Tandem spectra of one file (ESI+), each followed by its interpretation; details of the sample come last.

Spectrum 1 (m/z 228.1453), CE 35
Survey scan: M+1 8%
mass=60.0564, height=3
mass=98.0605, height=4
mass=141.1022, height=21 "C7H13N2O+ loss of C2H5N3O"
mass=168.1131, height=4 "C8H14N3O+ loss of CH4N2O"
mass=169.0971, height=100 "C8H13N2O2+ loss of CH5N3"
mass=170.1004, height=4
mass=211.1189, height=12 "C9H15N4O2+ loss of NH3"
mass=228.1455, height=75 "C9H18N5O2+ precursor"
Likely formula C9H17N5O2 ([M+H]+, ion C9H18N5O2+). Confidence 0.99. Observed at 16.8 min.
Chance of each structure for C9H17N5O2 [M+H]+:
- CC1NC(=O)C(CCCNC(=N)N)NC1=O (in silico) 15%
- CCN1C(=O)NC(=O)C1CCCN=C(N)N 3%
- none of these 82%

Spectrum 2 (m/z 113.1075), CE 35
mass=68.0502, height=47 "C4H6N+ loss of C2H7N"
mass=70.0658, height=100 "C4H8N+ loss of C2H5N"
mass=71.0691, height=15
mass=95.0609, height=9
mass=96.0812, height=12 "C6H10N+ loss of NH3"
mass=113.1076, height=4 "C6H13N2+ precursor"
Likely formula C6H12N2 ([M+H]+, ion C6H13N2+). Confidence 0.93. Observed at 16.8 min.

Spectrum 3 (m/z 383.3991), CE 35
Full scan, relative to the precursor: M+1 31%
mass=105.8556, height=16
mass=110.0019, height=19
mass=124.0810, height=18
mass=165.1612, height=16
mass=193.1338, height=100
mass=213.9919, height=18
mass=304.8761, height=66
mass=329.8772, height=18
No annotation. Observed at 16.8 min.

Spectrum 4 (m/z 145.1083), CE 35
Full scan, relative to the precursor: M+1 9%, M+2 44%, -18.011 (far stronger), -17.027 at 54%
mass=60.0564, height=17
mass=70.0658, height=34 "C4H8N+ loss of CH5N3O"
mass=86.0606, height=100 "C4H8NO+ loss of CH5N3"
mass=87.0446, height=24
mass=104.0711, height=5
mass=112.0872, height=4
mass=128.0820, height=27 "C5H10N3O+ loss of NH3"
mass=145.1084, height=16 "C5H13N4O+ precursor"
Likely formula C5H12N4O ([M+H]+, ion C5H13N4O+). Confidence 0.95. Observed at 16.8 min.
Chance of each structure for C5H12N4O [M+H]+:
- 4-guanidinobutanamide, NC(=O)CCCN=C(N)N 39%
- none of these 61%

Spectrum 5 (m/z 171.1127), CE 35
mass=60.0564, height=11
mass=72.0451, height=10 "C3H6NO+ loss of C5H9NO"
mass=83.0610, height=11 "C4H7N2+ loss of C4H8O2"
mass=83.0860, height=3 "C6H11+ loss of C2H4N2O2"
mass=89.0715, height=13 "C3H9N2O+ loss of C5H6O"
mass=125.1075, height=50 "C7H13N2+ loss of CH2O2"
mass=126.0914, height=3 "C7H12NO+ loss of CH3NO"
mass=129.0660, height=32 "C5H9N2O2+ loss of C3H6"
mass=154.0860, height=3 "C8H12NO2+ loss of NH3"
mass=171.1128, height=100 "C8H15N2O2+ precursor"
Composition C8H15N2O2+; not identified further. Class: Carboxylic acids and derivatives. Confidence 1.00. Observed at 16.8 min.

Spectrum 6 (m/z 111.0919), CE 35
mass=70.0658, height=100 "C4H8N+ loss of C2H3N"
mass=95.0608, height=9 "C5H7N2+ loss of CH4"
mass=111.0919, height=37 "C6H11N2+ precursor"
Composition C6H11N2+; not identified further. Confidence 0.99. Observed at 16.8 min.

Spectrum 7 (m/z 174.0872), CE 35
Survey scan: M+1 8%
mass=60.0563, height=49
mass=70.0658, height=100 "C4H8N+ loss of C2H4N2O3"
mass=72.0814, height=5 "C4H10N+ loss of C2H2N2O3"
mass=112.0872, height=9 "C5H10N3+ loss of CH2O3"
mass=114.0552, height=6 "C5H8NO2+ loss of CH4N2O"
mass=116.0708, height=70 "C5H10NO2+ loss of CH2N2O"
mass=130.0975, height=31 "C5H12N3O+ loss of CO2"
mass=157.1084, height=5
mass=158.0924, height=27
mass=174.0873, height=3 "C6H12N3O3+ precursor"
Best ion formula, uncertain: C6H12N3O3+. Confidence 0.51. Observed at 16.8 min.
Chance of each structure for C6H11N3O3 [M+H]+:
- 2-oxoarginine, N=C(N)NCCCC(=O)C(=O)O 30%
- none of these 70%

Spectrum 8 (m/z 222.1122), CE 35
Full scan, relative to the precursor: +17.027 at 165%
mass=58.0659, height=33 "C3H8N+ loss of C9H8O3"
mass=70.0659, height=14 "C4H8N+ loss of C8H8O3"
mass=84.0447, height=12 "C4H6NO+ loss of C8H10O2"
mass=91.0548, height=15 "C7H7+ loss of C5H9NO3"
mass=119.0494, height=58 "C8H7O+ loss of C4H9NO2"
mass=135.0441, height=21 "C8H7O2+ loss of C4H9NO"
mass=149.0232, height=13 "C8H5O3+ loss of C4H11N"
mass=163.0389, height=29 "C9H7O3+ loss of C3H9N"
mass=178.1226, height=48 "C11H16NO+ loss of CO2"
mass=222.1124, height=100 "C12H16NO3+ precursor"
Composition C12H16NO3+; not identified further. Confidence 0.99. Observed at 16.8 min.

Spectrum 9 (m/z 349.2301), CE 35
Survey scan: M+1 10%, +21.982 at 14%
mass=60.0564, height=4
mass=70.0658, height=4
mass=116.0708, height=7 "C5H10NO2+"
mass=158.0925, height=4 "C6H12N3O2+ loss of C6H17N5O2"
mass=175.1189, height=100 "C6H15N4O2+ loss of C6H14N4O2"
Composition C12H29N8O4+; not identified further. Confidence 0.99. Observed at 16.8 min.

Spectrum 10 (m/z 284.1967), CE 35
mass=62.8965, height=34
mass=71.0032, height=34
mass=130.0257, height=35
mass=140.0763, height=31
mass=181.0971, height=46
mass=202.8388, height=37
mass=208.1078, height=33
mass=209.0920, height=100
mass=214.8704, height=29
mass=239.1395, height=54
No confident match or formula. Observed at 16.8 min.

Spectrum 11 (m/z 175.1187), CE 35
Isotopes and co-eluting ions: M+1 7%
mass=60.0564, height=39
mass=70.0658, height=76 "C4H8N+ loss of C2H7N3O2"
mass=71.0691, height=2
mass=72.0814, height=5 "C4H10N+ loss of C2H5N3O2"
mass=112.0872, height=6 "C5H10N3+ loss of CH5NO2"
mass=116.0709, height=67 "C5H10NO2+ loss of CH5N3"
mass=130.0976, height=28 "C5H12N3O+ loss of CH3NO"
mass=157.1086, height=4 "C6H13N4O+ loss of H2O"
mass=158.0925, height=25 "C6H12N3O2+ loss of NH3"
mass=175.1190, height=100 "C6H15N4O2+ precursor"
[M+H]+, C6H14N4O2, N=C(N)NCCCC(N)C(=O)O, Arginine [level 2]. Observed at 16.8 min.

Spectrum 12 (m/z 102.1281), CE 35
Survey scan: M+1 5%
mass=57.0707, height=1 "C4H9+ loss of C2H7N"
mass=58.0659, height=5 "C3H8N+ loss of C3H8"
mass=72.0814, height=3 "C4H10N+ loss of C2H6"
mass=74.0971, height=15 "C4H12N+ loss of C2H4"
mass=85.0653, height=3
mass=102.1281, height=100 "C6H16N+ precursor"
Likely formula C6H15N ([M+H]+, ion C6H16N+). Confidence 0.91. Observed at 16.8 min.
Chance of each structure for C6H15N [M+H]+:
- Triethylamine, CCN(CC)CC 45%
- none of these 55%

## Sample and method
Organism or sample type: Bacteroides fragilis
Instrument: Thermo Q-Exactive HF
Strain: ATCC 25285
Treatment: 13C-labelled inulin tracer
Method: HILIC-HRMS
Material: microbial cells
Time: 24 h
Sample metadata: sample source: Bacteroides fragilis cells
Study: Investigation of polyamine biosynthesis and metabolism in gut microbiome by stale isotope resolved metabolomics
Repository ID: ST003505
